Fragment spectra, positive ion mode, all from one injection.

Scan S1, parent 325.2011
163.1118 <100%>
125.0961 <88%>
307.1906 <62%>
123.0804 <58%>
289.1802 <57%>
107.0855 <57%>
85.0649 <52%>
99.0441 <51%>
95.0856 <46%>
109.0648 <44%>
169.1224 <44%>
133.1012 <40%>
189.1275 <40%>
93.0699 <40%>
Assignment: Tentative composition C18H29O5+. Confidence 0.88. Retention time: 7.7 min.
Annotated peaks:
  85.0649 C5H9O+
  93.0699 C7H9+
  95.0856 C7H11+
  99.0441 C5H7O2+
  107.0855 C8H11+
  109.0648 C7H9O+
  125.0961 C8H13O+
  163.1118 C11H15O+
  169.1224 C10H17O2+
  189.1275 C13H17O+
  289.1802 C18H25O3+ loss of 2 H2O
  307.1906 C18H27O4+ loss of H2O

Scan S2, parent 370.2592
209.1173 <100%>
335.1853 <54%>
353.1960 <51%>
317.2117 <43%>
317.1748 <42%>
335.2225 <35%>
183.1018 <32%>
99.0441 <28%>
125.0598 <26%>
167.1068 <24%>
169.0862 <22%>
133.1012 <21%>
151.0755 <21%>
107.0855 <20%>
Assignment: Likely formula C20H32O5 ([M+NH4]+, ion C20H36NO5+). Confidence 0.98. Retention time: 7.6 min.
Annotated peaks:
  99.0441 C5H7O2+
  107.0855 C8H11+
  151.0755 C9H11O2+
  169.0862 C9H13O3+
  183.1018 C10H15O3+
  209.1173 C12H17O3+
  317.2117 C20H29O3+ loss of 2 H2O + NH3
  335.2225 C20H31O4+ loss of H2O + NH3

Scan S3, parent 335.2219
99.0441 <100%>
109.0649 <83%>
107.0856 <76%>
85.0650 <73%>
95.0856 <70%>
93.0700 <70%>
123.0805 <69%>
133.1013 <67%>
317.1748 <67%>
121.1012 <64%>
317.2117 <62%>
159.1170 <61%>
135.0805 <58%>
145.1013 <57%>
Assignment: Ion formula C20H31O4+; adduct and structure open. Confidence 1.00. Retention time: 7.7 min.
Annotated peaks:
  85.0650 C5H9O+
  93.0700 C7H9+
  95.0856 C7H11+
  99.0441 C5H7O2+
  107.0856 C8H11+
  109.0649 C7H9O+
  145.1013 C11H13+
  159.1170 C12H15+
  317.2117 C20H29O3+ loss of H2O

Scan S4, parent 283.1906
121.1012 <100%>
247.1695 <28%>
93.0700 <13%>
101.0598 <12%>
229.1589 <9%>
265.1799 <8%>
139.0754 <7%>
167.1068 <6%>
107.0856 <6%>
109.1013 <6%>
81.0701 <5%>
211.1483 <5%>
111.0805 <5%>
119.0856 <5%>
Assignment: Likely formula C16H26O4 ([M+H]+, ion C16H27O4+). Confidence 0.87. Retention time: 8.1 min.
Annotated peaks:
  81.0701 C6H9+
  93.0700 C7H9+
  101.0598 C5H9O2+
  107.0856 C8H11+
  109.1013 C8H13+
  111.0805 C7H11O+
  119.0856 C9H11+
  139.0754 C8H11O2+
  211.1483 C16H19+ loss of H8O4
  229.1589 C16H21O+ loss of 3 H2O
  247.1695 C16H23O2+ loss of 2 H2O
  265.1799 C16H25O3+ loss of H2O

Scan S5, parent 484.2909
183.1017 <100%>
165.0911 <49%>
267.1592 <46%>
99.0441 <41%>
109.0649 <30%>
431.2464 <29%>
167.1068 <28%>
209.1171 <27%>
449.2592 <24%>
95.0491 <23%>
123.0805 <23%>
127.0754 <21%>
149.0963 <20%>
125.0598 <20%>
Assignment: Likely formula C25H38O8 ([M+NH4]+, ion C25H42NO8+). Confidence 0.97. Retention time: 7.7 min.
Annotated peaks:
  95.0491 C6H7O+
  99.0441 C5H7O2+
  109.0649 C7H9O+
  127.0754 C7H11O2+
  183.1017 C10H15O3+
  209.1171 C12H17O3+
  267.1592 C15H23O4+

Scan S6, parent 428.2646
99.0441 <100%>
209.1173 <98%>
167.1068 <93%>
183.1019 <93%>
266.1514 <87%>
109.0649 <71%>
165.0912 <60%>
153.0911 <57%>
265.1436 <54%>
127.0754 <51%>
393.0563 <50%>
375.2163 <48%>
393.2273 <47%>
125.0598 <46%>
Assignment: Likely formula C22H34O7 ([M+NH4]+, ion C22H38NO7+). Confidence 0.97. Retention time: 7.9 min.
Annotated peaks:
  99.0441 C5H7O2+
  109.0649 C7H9O+
  127.0754 C7H11O2+
  153.0911 C9H13O2+
  183.1019 C10H15O3+
  209.1173 C12H17O3+
  265.1436 C15H21O4+
  266.1514 C15H22O4+•
  375.2163 C22H31O5+ loss of 2 H2O + NH3
  393.2273 C22H33O6+ loss of H2O + NH3

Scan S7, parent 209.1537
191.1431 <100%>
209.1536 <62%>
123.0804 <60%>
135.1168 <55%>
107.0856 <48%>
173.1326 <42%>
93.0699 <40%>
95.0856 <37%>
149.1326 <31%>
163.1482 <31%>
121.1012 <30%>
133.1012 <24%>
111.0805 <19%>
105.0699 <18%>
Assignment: Ion formula C13H21O2+; adduct and structure open. Confidence 1.00. Retention time: 7.9 min.
Annotated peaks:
  93.0699 C7H9+
  95.0856 C7H11+
  105.0699 C8H9+
  107.0856 C8H11+
  111.0805 C7H11O+ loss of C6H10O
  135.1168 C10H15+ loss of C3H6O2
  149.1326 C11H17+ loss of C2H4O2
  163.1482 C12H19+ loss of CH2O2
  173.1326 C13H17+ loss of 2 H2O
  191.1431 C13H19O+ loss of H2O
  209.1536 precursor

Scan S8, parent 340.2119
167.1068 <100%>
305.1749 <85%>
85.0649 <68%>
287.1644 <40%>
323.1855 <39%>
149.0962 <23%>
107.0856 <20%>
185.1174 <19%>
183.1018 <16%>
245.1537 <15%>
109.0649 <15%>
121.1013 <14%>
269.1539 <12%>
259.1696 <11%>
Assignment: Likely formula C18H26O5 ([M+NH4]+, ion C18H30NO5+). Confidence 0.99. Retention time: 7.9 min.
Annotated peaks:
  85.0649 C5H9O+
  107.0856 C8H11+
  109.0649 C7H9O+
  183.1018 C10H15O3+
  185.1174 C10H17O3+
  245.1537 C16H21O2+ loss of C2H9NO3
  259.1696 C17H23O2+ loss of CH7NO3
  269.1539 C18H21O2+ loss of H9NO3
  287.1644 C18H23O3+ loss of 2 H2O + NH3
  305.1749 C18H25O4+ loss of H2O + NH3
  323.1855 C18H27O5+ loss of NH3

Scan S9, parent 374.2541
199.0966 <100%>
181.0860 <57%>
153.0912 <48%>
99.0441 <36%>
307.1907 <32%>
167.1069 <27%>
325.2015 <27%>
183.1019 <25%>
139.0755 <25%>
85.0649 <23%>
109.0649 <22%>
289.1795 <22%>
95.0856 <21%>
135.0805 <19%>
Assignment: Likely formula C19H32O6 ([M+NH4]+, ion C19H36NO6+). Confidence 0.99. Retention time: 7.6 min.
Annotated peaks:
  85.0649 C5H9O+
  95.0856 C7H11+
  99.0441 C5H7O2+
  109.0649 C7H9O+
  139.0755 C8H11O2+
  153.0912 C9H13O2+
  181.0860 C10H13O3+
  183.1019 C10H15O3+
  199.0966 C10H15O4+
  289.1795 C18H25O3+ loss of CH11NO3
  307.1907 C18H27O4+ loss of CH9NO2
  325.2015 C18H29O5+ loss of CH7NO

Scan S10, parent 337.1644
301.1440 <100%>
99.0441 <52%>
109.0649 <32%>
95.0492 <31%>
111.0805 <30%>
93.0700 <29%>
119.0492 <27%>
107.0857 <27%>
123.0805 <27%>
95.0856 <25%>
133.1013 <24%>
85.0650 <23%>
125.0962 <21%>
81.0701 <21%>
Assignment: Likely formula C18H24O6 ([M+H]+, ion C18H25O6+). Confidence 0.87. Retention time: 8.0 min.
Annotated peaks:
  81.0701 C6H9+
  85.0650 C5H9O+
  93.0700 C7H9+
  95.0492 C6H7O+
  95.0856 C7H11+
  99.0441 C5H7O2+
  107.0857 C8H11+
  109.0649 C7H9O+
  111.0805 C7H11O+
  119.0492 C8H7O+
  125.0962 C8H13O+
  301.1440 C18H21O4+ loss of 2 H2O

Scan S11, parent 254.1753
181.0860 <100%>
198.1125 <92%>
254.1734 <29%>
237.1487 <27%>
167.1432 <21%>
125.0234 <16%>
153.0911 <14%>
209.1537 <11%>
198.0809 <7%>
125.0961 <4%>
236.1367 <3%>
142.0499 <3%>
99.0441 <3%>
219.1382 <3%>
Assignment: Ion formula C14H24NO3+; adduct and structure open. Confidence 0.99. Retention time: 7.8 min.
Annotated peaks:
  125.0234 C6H5O3+
  153.0911 C9H13O2+
  167.1432 C11H19O+ loss of C3H5NO2
  181.0860 C10H13O3+ loss of C4H11N
  198.1125 C10H16NO3+ loss of C4H8
  209.1537 C13H21O2+ loss of CH3NO
  237.1487 C14H21O3+ loss of NH3
  254.1734 precursor

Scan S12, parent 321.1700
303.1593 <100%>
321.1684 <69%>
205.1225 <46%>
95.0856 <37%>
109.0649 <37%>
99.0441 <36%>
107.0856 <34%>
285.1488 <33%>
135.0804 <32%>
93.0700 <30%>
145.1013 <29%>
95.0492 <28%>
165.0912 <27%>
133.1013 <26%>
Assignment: Ion formula C18H25O5+; adduct and structure open. Confidence 0.99. Retention time: 7.7 min.
Annotated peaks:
  93.0700 C7H9+
  95.0492 C6H7O+
  95.0856 C7H11+
  99.0441 C5H7O2+
  107.0856 C8H11+
  109.0649 C7H9O+
  145.1013 C11H13+
  205.1225 C13H17O2+
  285.1488 C18H21O3+ loss of 2 H2O
  303.1593 C18H23O4+ loss of H2O
  321.1684 precursor

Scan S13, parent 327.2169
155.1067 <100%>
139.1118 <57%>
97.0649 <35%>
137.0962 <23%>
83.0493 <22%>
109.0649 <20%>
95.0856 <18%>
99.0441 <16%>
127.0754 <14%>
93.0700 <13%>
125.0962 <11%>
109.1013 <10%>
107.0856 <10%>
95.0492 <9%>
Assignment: Ion formula C18H31O5+; adduct and structure open. Confidence 0.93. Retention time: 7.6 min.
Annotated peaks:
  83.0493 C5H7O+
  93.0700 C7H9+
  95.0492 C6H7O+
  95.0856 C7H11+
  97.0649 C6H9O+
  99.0441 C5H7O2+
  107.0856 C8H11+
  109.0649 C7H9O+
  109.1013 C8H13+
  125.0962 C8H13O+
  127.0754 C7H11O2+
  137.0962 C9H13O+
  139.1118 C9H15O+
  155.1067 C9H15O2+

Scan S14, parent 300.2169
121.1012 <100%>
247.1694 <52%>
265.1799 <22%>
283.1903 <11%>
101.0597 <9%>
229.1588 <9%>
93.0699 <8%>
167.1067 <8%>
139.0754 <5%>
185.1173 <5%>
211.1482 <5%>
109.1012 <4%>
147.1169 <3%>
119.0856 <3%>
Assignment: Likely formula C16H26O4 ([M+NH4]+, ion C16H30NO4+). Confidence 0.99. Retention time: 8.1 min.
Annotated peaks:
  93.0699 C7H9+
  101.0597 C5H9O2+
  109.1012 C8H13+
  139.0754 C8H11O2+
  185.1173 C10H17O3+
  211.1482 C16H19+ loss of H11NO4
  229.1588 C16H21O+ loss of H9NO3
  247.1694 C16H23O2+ loss of 2 H2O + NH3
  265.1799 C16H25O3+ loss of H2O + NH3
  283.1903 C16H27O4+ loss of NH3

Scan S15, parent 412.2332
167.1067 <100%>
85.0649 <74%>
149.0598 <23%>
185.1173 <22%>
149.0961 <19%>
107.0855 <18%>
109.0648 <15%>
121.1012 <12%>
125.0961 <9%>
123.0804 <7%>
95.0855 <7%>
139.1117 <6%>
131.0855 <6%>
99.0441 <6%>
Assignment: Likely formula C21H30O7 ([M+NH4]+, ion C21H34NO7+). Confidence 0.87. Retention time: 7.9 min.
Annotated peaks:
  85.0649 C5H9O+
  95.0855 C7H11+
  99.0441 C5H7O2+
  107.0855 C8H11+
  109.0648 C7H9O+
  125.0961 C8H13O+
  131.0855 C10H11+
  139.1117 C9H15O+
  149.0598 C9H9O2+
  185.1173 C10H17O3+

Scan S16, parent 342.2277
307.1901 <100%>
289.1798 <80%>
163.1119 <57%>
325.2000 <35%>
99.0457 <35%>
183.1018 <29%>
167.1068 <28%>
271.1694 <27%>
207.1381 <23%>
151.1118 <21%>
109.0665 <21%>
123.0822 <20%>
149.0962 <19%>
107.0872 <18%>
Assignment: Likely formula C18H28O5 ([M+NH4]+, ion C18H32NO5+). Confidence 0.97. Retention time: 7.7 min.
Annotated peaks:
  151.1118 C10H15O+
  163.1119 C11H15O+
  183.1018 C10H15O3+
  207.1381 C13H19O2+
  271.1694 C18H23O2+ loss of H9NO3
  289.1798 C18H25O3+ loss of 2 H2O + NH3
  307.1901 C18H27O4+ loss of H2O + NH3

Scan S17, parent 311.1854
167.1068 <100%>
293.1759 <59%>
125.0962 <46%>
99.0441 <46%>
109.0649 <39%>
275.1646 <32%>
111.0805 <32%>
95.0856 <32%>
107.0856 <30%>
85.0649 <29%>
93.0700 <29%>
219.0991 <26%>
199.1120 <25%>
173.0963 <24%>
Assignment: Ion formula C17H27O5+; adduct and structure open. Confidence 0.99. Retention time: 8.0 min.
Annotated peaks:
  85.0649 C5H9O+
  93.0700 C7H9+
  95.0856 C7H11+
  99.0441 C5H7O2+
  107.0856 C8H11+
  109.0649 C7H9O+
  111.0805 C7H11O+
  125.0962 C8H13O+
  199.1120 C14H15O+
  275.1646 C17H23O3+ loss of 2 H2O
  293.1759 C17H25O4+ loss of H2O

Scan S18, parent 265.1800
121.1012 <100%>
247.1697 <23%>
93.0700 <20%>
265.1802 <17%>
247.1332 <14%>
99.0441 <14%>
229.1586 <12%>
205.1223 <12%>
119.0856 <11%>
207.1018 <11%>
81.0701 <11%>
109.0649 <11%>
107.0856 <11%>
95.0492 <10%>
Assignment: Ion formula C16H25O3+; adduct and structure open. Confidence 1.00. Retention time: 8.1 min.
Annotated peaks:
  81.0701 C6H9+
  93.0700 C7H9+
  95.0492 C6H7O+
  99.0441 C5H7O2+
  107.0856 C8H11+
  109.0649 C7H9O+
  119.0856 C9H11+
  205.1223 C13H17O2+ loss of C3H8O
  207.1018 C12H15O3+ loss of C4H10
  229.1586 C16H21O+ loss of 2 H2O
  247.1697 C16H23O2+ loss of H2O
  265.1802 precursor

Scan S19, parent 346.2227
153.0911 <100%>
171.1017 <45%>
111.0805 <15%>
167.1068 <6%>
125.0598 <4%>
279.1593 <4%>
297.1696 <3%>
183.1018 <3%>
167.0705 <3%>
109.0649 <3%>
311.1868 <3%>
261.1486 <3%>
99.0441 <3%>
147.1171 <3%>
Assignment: Likely formula C17H28O6 ([M+NH4]+, ion C17H32NO6+). Confidence 0.96. Retention time: 7.6 min.
Annotated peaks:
  111.0805 C7H11O+
  153.0911 C9H13O2+
  171.1017 C9H15O3+

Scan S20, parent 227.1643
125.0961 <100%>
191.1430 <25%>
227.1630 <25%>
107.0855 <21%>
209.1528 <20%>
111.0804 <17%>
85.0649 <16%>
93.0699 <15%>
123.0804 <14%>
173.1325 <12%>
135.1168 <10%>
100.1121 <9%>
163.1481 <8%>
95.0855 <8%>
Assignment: Ion formula C13H23O3+; adduct and structure open. Confidence 1.00. Retention time: 7.7 min.
Annotated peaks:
  85.0649 C5H9O+
  93.0699 C7H9+
  95.0855 C7H11+
  107.0855 C8H11+
  111.0804 C7H11O+
  125.0961 C8H13O+
  135.1168 C10H15+ loss of C3H8O3
  163.1481 C12H19+ loss of CH2O2 + H2O
  173.1325 C13H17+ loss of 3 H2O
  191.1430 C13H19O+ loss of 2 H2O
  227.1630 precursor

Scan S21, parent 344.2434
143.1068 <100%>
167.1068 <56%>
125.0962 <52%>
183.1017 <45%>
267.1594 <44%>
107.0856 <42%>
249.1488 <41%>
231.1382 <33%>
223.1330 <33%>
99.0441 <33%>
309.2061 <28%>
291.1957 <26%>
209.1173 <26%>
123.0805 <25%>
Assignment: Likely formula C18H30O5 ([M+NH4]+, ion C18H34NO5+). Confidence 0.98. Retention time: 7.9 min.
Annotated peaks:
  99.0441 C5H7O2+
  107.0856 C8H11+
  125.0962 C8H13O+
  143.1068 C8H15O2+
  183.1017 C10H15O3+
  231.1382 C15H19O2+
  249.1488 C15H21O3+ loss of C3H13NO2
  267.1594 C15H23O4+ loss of C3H11NO
  291.1957 C18H27O3+ loss of 2 H2O + NH3
  309.2061 C18H29O4+ loss of H2O + NH3

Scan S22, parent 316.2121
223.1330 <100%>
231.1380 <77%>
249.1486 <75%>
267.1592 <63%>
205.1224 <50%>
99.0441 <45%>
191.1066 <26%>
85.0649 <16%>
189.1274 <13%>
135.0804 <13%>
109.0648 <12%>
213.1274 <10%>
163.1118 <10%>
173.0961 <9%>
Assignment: Likely formula C16H26O5 ([M+NH4]+, ion C16H30NO5+). Confidence 0.98. Retention time: 7.8 min.
Annotated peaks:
  85.0649 C5H9O+
  99.0441 C5H7O2+
  109.0648 C7H9O+
  163.1118 C11H15O+
  173.0961 C12H13O+
  189.1274 C13H17O+
  205.1224 C13H17O2+
  213.1274 C15H17O+
  223.1330 C13H19O3+ loss of C3H11NO2
  231.1380 C15H19O2+ loss of CH11NO3
  249.1486 C15H21O3+ loss of CH9NO2
  267.1592 C15H23O4+ loss of CH7NO

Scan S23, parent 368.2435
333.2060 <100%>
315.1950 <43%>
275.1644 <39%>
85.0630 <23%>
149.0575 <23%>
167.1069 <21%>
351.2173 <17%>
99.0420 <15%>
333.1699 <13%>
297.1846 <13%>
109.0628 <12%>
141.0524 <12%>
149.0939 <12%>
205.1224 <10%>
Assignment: Likely formula C20H30O5 ([M+NH4]+, ion C20H34NO5+). Confidence 0.95. Retention time: 8.0 min.
Annotated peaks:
  205.1224 C13H17O2+
  275.1644 C17H23O3+ loss of C3H11NO2
  297.1846 C20H25O2+ loss of H9NO3
  315.1950 C20H27O3+ loss of 2 H2O + NH3
  333.2060 C20H29O4+ loss of H2O + NH3
  351.2173 C20H31O5+ loss of NH3

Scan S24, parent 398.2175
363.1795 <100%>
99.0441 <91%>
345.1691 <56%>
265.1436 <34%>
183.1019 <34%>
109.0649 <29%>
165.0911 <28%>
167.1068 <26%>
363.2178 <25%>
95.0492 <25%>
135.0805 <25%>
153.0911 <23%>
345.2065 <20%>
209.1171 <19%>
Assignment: Likely formula C20H28O7 ([M+NH4]+, ion C20H32NO7+). Confidence 0.99. Retention time: 7.7 min.
Annotated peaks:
  95.0492 C6H7O+
  99.0441 C5H7O2+
  109.0649 C7H9O+
  153.0911 C9H13O2+
  183.1019 C10H15O3+
  209.1171 C12H17O3+
  265.1436 C15H21O4+
  345.1691 C20H25O5+ loss of 2 H2O + NH3
  363.1795 C20H27O6+ loss of H2O + NH3

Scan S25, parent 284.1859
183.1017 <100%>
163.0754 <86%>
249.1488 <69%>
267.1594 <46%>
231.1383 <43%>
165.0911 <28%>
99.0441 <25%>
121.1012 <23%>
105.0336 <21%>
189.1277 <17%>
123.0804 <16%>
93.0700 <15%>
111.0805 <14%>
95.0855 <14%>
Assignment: Likely formula C15H22O4 ([M+NH4]+, ion C15H26NO4+). Confidence 0.96. Retention time: 7.7 min.
Annotated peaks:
  93.0700 C7H9+
  95.0855 C7H11+
  99.0441 C5H7O2+
  105.0336 C7H5O+
  111.0805 C7H11O+
  183.1017 C10H15O3+
  189.1277 C13H17O+ loss of C2H9NO3
  231.1383 C15H19O2+ loss of 2 H2O + NH3
  249.1488 C15H21O3+ loss of H2O + NH3
  267.1594 C15H23O4+ loss of NH3

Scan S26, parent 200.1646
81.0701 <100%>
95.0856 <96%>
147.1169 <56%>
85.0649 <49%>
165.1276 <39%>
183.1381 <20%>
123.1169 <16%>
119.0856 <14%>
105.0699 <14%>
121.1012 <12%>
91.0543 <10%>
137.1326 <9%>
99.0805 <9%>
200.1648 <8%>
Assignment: Ion formula C11H22NO2+; adduct and structure open. Confidence 0.96. Retention time: 7.8 min.
Annotated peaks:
  81.0701 C6H9+
  85.0649 C5H9O+
  91.0543 C7H7+
  95.0856 C7H11+
  99.0805 C6H11O+
  105.0699 C8H9+ loss of C3H13NO2
  119.0856 C9H11+ loss of C2H11NO2
  123.1169 C9H15+ loss of C2H7NO2
  137.1326 C10H17+ loss of CH5NO2
  147.1169 C11H15+ loss of 2 H2O + NH3
  165.1276 C11H17O+ loss of H2O + NH3
  183.1381 C11H19O2+ loss of NH3
  200.1648 precursor

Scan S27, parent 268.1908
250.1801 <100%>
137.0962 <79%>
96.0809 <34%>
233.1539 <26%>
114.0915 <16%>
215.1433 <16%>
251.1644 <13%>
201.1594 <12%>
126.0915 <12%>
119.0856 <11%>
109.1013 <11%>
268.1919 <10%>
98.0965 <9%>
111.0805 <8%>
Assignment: Ion formula C15H26NO3+; adduct and structure open. Confidence 1.00. Retention time: 8.0 min.
Annotated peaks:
  96.0809 C6H10N+
  98.0965 C6H12N+
  109.1013 C8H13+
  111.0805 C7H11O+
  114.0915 C6H12NO+
  119.0856 C9H11+
  126.0915 C7H12NO+
  137.0962 C9H13O+
  215.1433 C15H19O+ loss of 2 H2O + NH3
  233.1539 C15H21O2+ loss of H2O + NH3
  250.1801 C15H24NO2+ loss of H2O
  251.1644 C15H23O3+ loss of NH3
  268.1919 precursor

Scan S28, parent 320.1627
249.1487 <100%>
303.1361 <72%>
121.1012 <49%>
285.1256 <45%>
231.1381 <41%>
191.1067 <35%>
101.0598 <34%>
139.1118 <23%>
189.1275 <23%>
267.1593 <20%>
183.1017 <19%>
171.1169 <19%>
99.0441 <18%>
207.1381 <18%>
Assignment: Ion formula C15H27ClNO4+; adduct and structure open. Confidence 0.91. Retention time: 7.9 min.
Annotated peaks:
  99.0441 C5H7O2+
  101.0598 C5H9O2+
  139.1118 C9H15O+
  171.1169 C13H15+
  183.1017 C10H15O3+
  189.1275 C13H17O+
  191.1067 C12H15O2+
  207.1381 C13H19O2+
  285.1256 C15H22ClO3+ loss of H2O + NH3
  303.1361 C15H24ClO4+ loss of NH3

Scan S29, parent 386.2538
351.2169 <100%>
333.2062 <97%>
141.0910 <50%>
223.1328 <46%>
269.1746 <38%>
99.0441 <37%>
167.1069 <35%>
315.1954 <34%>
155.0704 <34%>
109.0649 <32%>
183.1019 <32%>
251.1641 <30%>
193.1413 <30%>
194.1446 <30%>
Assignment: Likely formula C20H32O6 ([M+NH4]+, ion C20H36NO6+). Confidence 0.96. Retention time: 8.0 min.
Annotated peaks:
  99.0441 C5H7O2+
  109.0649 C7H9O+
  141.0910 C8H13O2+
  155.0704 C8H11O3+
  183.1019 C10H15O3+
  223.1328 C13H19O3+
  251.1641 C15H23O3+
  269.1746 C15H25O4+
  315.1954 C20H27O3+ loss of H9NO3
  333.2062 C20H29O4+ loss of 2 H2O + NH3
  351.2169 C20H31O5+ loss of H2O + NH3

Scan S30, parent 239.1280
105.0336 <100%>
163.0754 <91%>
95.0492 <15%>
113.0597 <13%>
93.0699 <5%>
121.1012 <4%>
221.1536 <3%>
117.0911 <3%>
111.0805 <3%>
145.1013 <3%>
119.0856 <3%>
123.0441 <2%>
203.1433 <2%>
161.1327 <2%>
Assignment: Likely formula C13H18O4 ([M+H]+, ion C13H19O4+). Class: Benzene and substituted derivatives. Confidence 0.99. Retention time: 7.8 min.
Annotated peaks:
  93.0699 C7H9+
  95.0492 C6H7O+
  105.0336 C7H5O+
  113.0597 C6H9O2+
  163.0754 C10H11O2+ loss of C3H8O2

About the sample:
Source given for the study: environmental samples
MS platform: Q Exactive
Study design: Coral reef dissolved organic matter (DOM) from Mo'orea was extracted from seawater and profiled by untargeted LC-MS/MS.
Method: Q Exactive LC-MS/MS, PPL extract
Material: seawater DOM (PPL extract)
Setting: coral reef, Mo'orea
Project: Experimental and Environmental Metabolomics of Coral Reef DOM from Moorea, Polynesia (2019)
